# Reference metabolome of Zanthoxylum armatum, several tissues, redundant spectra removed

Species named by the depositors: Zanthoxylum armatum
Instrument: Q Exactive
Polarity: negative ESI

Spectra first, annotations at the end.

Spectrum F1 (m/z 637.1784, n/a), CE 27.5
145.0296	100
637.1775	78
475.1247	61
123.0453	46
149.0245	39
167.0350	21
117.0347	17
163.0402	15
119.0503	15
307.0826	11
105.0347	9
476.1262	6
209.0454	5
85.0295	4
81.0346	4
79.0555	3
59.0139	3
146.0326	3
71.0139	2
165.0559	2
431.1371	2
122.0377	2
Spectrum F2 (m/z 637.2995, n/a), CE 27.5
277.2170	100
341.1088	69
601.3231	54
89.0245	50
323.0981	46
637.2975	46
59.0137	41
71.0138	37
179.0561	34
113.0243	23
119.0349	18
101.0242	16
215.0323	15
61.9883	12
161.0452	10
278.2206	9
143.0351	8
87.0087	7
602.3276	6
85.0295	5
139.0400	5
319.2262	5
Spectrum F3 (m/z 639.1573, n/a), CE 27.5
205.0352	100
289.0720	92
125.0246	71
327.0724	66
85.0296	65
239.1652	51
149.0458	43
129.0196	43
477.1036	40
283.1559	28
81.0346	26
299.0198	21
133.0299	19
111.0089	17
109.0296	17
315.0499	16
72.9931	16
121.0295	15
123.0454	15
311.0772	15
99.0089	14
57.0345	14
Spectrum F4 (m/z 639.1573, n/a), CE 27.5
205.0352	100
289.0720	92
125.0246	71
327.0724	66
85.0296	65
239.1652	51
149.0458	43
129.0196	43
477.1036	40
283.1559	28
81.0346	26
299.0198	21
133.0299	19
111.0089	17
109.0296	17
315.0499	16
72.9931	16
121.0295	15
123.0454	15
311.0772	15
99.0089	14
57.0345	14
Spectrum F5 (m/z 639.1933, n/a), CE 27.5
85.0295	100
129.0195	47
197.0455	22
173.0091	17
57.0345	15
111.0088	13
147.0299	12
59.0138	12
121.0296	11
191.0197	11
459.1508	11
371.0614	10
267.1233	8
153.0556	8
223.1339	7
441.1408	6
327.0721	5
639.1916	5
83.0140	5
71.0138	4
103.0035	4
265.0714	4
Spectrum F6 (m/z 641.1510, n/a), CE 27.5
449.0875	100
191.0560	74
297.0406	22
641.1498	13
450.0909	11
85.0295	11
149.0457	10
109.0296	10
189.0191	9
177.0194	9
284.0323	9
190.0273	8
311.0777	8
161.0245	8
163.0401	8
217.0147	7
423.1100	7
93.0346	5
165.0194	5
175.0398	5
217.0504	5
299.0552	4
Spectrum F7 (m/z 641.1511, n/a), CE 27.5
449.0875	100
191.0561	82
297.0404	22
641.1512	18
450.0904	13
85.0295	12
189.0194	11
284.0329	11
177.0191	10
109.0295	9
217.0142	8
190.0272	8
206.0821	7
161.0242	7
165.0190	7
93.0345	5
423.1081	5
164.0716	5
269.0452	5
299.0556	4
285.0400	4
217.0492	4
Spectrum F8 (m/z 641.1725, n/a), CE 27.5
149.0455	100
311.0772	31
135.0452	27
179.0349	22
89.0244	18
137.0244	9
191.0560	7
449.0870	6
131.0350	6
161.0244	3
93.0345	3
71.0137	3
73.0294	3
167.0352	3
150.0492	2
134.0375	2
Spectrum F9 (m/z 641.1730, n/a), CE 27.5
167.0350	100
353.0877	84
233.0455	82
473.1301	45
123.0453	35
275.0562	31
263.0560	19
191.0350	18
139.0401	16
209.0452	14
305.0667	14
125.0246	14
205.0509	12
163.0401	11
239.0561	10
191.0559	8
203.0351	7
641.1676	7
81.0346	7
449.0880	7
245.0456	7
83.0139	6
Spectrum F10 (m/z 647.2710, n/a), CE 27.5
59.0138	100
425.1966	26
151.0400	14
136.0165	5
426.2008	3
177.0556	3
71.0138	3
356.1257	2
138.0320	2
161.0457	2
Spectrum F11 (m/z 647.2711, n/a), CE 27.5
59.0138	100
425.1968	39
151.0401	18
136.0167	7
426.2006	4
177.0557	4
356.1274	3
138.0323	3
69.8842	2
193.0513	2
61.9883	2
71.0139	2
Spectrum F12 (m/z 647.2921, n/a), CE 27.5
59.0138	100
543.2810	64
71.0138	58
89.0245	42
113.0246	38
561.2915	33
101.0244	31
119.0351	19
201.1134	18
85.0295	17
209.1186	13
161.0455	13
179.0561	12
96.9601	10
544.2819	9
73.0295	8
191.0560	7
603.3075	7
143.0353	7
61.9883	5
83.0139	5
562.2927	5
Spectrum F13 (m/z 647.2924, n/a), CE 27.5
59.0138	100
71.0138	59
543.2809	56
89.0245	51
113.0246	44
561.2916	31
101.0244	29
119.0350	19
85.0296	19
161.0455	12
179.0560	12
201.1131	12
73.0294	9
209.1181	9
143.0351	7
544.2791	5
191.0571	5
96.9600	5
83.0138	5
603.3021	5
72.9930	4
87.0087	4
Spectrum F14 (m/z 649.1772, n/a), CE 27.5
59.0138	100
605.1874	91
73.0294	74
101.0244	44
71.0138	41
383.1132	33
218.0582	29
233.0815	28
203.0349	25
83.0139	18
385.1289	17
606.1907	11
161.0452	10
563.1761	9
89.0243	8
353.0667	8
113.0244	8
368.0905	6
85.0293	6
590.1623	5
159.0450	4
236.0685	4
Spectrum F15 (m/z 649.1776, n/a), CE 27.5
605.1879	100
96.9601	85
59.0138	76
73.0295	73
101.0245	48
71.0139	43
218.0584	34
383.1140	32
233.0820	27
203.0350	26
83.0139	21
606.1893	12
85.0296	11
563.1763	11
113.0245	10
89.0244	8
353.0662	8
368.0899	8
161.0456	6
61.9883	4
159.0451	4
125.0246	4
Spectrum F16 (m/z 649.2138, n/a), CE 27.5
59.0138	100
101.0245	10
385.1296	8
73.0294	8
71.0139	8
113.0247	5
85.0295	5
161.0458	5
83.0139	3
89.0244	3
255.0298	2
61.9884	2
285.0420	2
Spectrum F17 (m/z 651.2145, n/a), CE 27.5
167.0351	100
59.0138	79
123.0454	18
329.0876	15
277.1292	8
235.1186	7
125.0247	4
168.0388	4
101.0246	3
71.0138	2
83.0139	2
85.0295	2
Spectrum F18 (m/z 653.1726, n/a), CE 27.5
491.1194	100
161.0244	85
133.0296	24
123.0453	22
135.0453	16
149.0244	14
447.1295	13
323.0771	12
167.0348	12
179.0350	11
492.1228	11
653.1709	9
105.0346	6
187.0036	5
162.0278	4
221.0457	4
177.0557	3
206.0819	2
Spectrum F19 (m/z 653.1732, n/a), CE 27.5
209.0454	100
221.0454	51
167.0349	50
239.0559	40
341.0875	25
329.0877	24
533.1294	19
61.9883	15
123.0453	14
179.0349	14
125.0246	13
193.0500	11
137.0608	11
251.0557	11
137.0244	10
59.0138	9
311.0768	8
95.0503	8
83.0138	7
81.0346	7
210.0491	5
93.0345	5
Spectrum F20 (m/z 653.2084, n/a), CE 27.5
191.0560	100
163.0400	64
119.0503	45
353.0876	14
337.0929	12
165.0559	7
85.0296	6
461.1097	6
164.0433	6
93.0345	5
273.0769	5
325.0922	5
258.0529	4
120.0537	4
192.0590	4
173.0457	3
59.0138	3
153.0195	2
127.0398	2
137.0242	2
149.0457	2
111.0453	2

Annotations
F1 (637.1784): Ion C29H33O16-, likely [M-H]- of C29H34O16; structure open. Estimated probability 1.00.
F2 (637.2995): Composition C30H50ClO12-; not identified further.
F3 (639.1573): Ion C28H31O17-, likely [M-H]- of C28H32O17; structure open. Estimated probability 0.96.
F4 (639.1573): Ion C28H31O17-, likely [M-H]- of C28H32O17; structure open.
F5 (639.1933): Ion C29H35O16-, likely [M-H]- of C29H36O16; structure open. Estimated probability 0.98.
F6 (641.1510): Composition C31H29O15-; not identified further. Estimated probability 1.00.
F7 (641.1511): Composition C31H29O15-; not identified further.
F8 (641.1725): Composition C28H33O17-; not identified further. Estimated probability 0.97.
F9 (641.1730): Ion C28H33O17-, likely [M-H]- of C28H34O17; structure open. Estimated probability 0.98.
F10 (647.2710): Ion C33H43O13-, likely [M+CH3COO]- of C31H40O11; structure open. Estimated probability 0.90.
Candidates for C31H40O11 [M+CH3COO]-, with the chance of each: COc1cc(C2OCC3C(c4ccc(OC5OC(CO)C(O)C(O)C5O)c(OC)c4)OCC23)ccc1OCC=C(C)C (in silico) (0.12) | not listed (0.88)
F11 (647.2711): Ion C33H43O13-, likely [M+CH3COO]- of C31H40O11; structure open. Estimated probability 0.90.
Candidates for C31H40O11 [M+CH3COO]-, with the chance of each: COc1cc(C2OCC3C(c4ccc(OC5OC(CO)C(O)C(O)C5O)c(OC)c4)OCC23)ccc1OCC=C(C)C (in silico) (0.12) | not listed (0.88)
F12 (647.2921): Composition C30H47O15-; not identified further.
F13 (647.2924): Composition C30H47O15-; not identified further.
F14 (649.1772): Ion C30H33O16-, likely [M-H]- of C30H34O16; structure open.
F15 (649.1776): Ion C30H33O16-, likely [M-H]- of C30H34O16; structure open.
F16 (649.2138): Best ion formula, uncertain: C31H37O15-. Estimated probability 0.76.
F17 (651.2145): Best ion formula, uncertain: C27H39O18-.
F18 (653.1726): Ion C29H33O17-, likely [M-H]- of C29H34O17; structure open.
F19 (653.1732): Composition C29H33O17-; not identified further.
F20 (653.2084): Ion C30H37O16-, likely [M-H]- of C30H38O16; structure open.
Candidates for C30H38O16 [M-H]-, with the chance of each: O=C(C=Cc1ccc(OC2OC(CO)C(O)C(O)C2O)cc1)OC1C=C(CO)C2C(OC3OC(CO)C(O)C(O)C3O)OC=CC12 (in silico) (0.13) | O=C(C=Cc1ccc(OC2OC(CO)C(O)C(O)C2O)cc1)OCC1=CC(O)C2C=COC(OC3OC(CO)C(O)C(O)C3O)C12 (in silico) (0.04) | not listed (0.83)
